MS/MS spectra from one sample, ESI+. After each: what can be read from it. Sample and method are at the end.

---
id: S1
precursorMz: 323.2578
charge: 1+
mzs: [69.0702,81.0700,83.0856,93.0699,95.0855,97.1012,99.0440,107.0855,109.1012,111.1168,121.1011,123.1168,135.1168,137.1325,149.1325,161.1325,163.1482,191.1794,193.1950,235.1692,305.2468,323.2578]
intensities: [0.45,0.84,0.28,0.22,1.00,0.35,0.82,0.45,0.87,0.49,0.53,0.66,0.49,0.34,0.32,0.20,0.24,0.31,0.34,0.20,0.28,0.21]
assignment: ["C5H9+","C6H9+","C6H11+","C7H9+","C7H11+","C7H13+","C5H7O2+","C8H11+","C8H13+","C8H15+","C9H13+","C9H15+","C10H15+","C10H17+","C11H17+","C12H17+","C12H19+","C14H23+","C14H25+","C15H23O2+ (loss of C5H12O)","C20H33O2+ (loss of H2O)","precursor"]
Ion formula C20H35O3+; adduct and structure open. Confidence 1.00. Retention 6.7 min.

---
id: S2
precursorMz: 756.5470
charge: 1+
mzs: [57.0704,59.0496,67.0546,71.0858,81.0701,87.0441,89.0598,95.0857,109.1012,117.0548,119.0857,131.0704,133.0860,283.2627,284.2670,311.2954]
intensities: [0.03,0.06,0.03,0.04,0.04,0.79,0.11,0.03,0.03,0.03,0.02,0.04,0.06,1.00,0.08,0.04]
assignment: [null,"C3H7O+",null,"C5H11+",null,"C4H7O2+","C4H9O2+",null,null,null,null,null,null,"C18H35O2+",null,null]
Ion C38H78NO13+, likely [M+NH4]+ of C38H74O13; structure open. Confidence 0.96. Retention 8.4 min.
Candidates for C38H74O13 [M+NH4]+, with the chance of each: CCCCCCCCCCCCCCCC(=O)OCCOCCOCCOCCOCCOCCOCCOCCOCCOCCC(=O)OC: 43%; CCCCCCCCCCCCCCCC(=O)OCCOCCOCCOCCOCCOCCOCCOCCOCCOCCOC(C)=O: 12%; other: 45%

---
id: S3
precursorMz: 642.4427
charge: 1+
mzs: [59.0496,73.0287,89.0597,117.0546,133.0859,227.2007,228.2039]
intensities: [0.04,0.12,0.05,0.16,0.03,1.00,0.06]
assignment: ["C3H7O+","C3H5O2+","C4H9O2+","C5H9O3+",null,"C14H27O2+",null]
Ion C31H64NO12+, likely [M+NH4]+ of C31H60O12; structure open. Likely class: Carboxylic acids and derivatives. Confidence 0.99. Retention 7.1 min.
Candidates for C31H60O12 [M+NH4]+, with the chance of each: CCCCCCCCCCCC(=O)OCCOCCOCCOCCOCCOCCOCCOCCOCCC(=O)O: 49%; CCCCCCCCCCCC(=O)OCCOCCOCCOCCOCCOCCOCCOCCOCC(=O)OC: 25%; other: 26%

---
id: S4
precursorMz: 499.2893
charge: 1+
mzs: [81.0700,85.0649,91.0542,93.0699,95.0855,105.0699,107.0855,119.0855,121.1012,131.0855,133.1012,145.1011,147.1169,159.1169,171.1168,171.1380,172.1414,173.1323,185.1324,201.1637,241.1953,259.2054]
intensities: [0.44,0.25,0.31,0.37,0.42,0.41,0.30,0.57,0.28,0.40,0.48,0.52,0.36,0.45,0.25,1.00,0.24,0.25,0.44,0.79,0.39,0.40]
assignment: ["C6H9+",null,"C7H7+","C7H9+","C7H11+","C8H9+","C8H11+","C9H11+","C9H13+","C10H11+",null,"C11H13+","C11H15+","C12H15+","C13H15+",null,null,"C13H17+","C14H17+","C15H21+","C18H25+",null]
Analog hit: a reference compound | C=C1C(OC2OC(CO)C(O)C(O)C2O)CC2C(C)(C)C(O)CCC2(C)C1CCC(C)=CCO | [M+H]+ | delta +13.9793 | +O -H2. That gives C26H42O9 ([M+H]+). Treat the relationship as a lead only. Retention 5.8 min.

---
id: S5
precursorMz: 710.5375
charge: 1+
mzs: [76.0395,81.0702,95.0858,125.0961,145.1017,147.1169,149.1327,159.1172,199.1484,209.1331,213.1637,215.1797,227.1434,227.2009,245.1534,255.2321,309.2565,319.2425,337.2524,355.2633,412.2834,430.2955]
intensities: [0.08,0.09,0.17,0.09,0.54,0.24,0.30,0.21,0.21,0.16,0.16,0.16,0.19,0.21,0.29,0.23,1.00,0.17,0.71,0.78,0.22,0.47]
assignment: ["C2H6NO2+","C6H9+","C7H11+","C8H13O+","C11H13+","C11H15+","C11H17+","C12H15+","C15H19+","C16H17+","C16H21+","C16H23+","C16H19O+","C14H27O2+","C16H21O2+","C16H31O2+","C23H33+","C24H31+","C24H33O+","C24H35O2+","C26H38NO3+","C26H40NO4+"]
Ion C44H72NO6+, likely [M+H]+ of C44H71NO6; structure open. Confidence 0.93. Retention 9.3 min.
Candidates for C44H71NO6 [M+H]+, with the chance of each: CCCCCC=CCC=CCCCCCCCC(=O)OC1CCC2(C)C(CCC3C2CC(=O)C2(C)C(C(C)CCC(=O)NCC(=O)O)CCC32)C1 (in silico): 20%; other: 80%

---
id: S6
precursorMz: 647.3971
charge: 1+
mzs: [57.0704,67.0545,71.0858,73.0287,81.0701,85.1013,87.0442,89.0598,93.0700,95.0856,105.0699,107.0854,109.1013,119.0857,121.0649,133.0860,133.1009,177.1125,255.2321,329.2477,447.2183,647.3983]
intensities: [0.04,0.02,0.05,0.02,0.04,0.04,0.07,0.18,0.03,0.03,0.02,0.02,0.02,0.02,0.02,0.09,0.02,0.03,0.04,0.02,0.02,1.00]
assignment: ["C4H9+","C5H7+","C5H11+","C3H5O2+","C6H9+","C6H13+","C4H7O2+","C4H9O2+","C7H9+","C7H11+","C8H9+","C8H11+","C8H13+","C9H11+","C8H9O+",null,null,"C8H17O4+","C16H31O2+","C22H33O2+","C19H36NaO10+","precursor"]
Ion C31H60NaO12+, likely [M+Na]+ of C31H60O12; structure open. Another ion of the same compound would help confirm this. Confidence 0.90. Retention 7.1 min.

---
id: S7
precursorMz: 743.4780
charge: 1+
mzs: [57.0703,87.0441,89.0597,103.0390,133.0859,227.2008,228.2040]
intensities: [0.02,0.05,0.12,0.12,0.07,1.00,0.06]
assignment: [null,"C4H7O2+","C4H9O2+","C4H7O3+",null,"C14H27O2+",null]
Ion formula C36H71O15+; adduct and structure open. Confidence 0.97. Retention 6.6 min.

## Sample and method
Organism or sample type: Homo sapiens
Instrument: Q Exactive
Study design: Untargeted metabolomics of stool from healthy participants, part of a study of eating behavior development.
Method: C18 RP-UHPLC, Q Exactive, positive mode
Clinical group: healthy
Extract: ethanol-water (9:1)
Material: stool
Study: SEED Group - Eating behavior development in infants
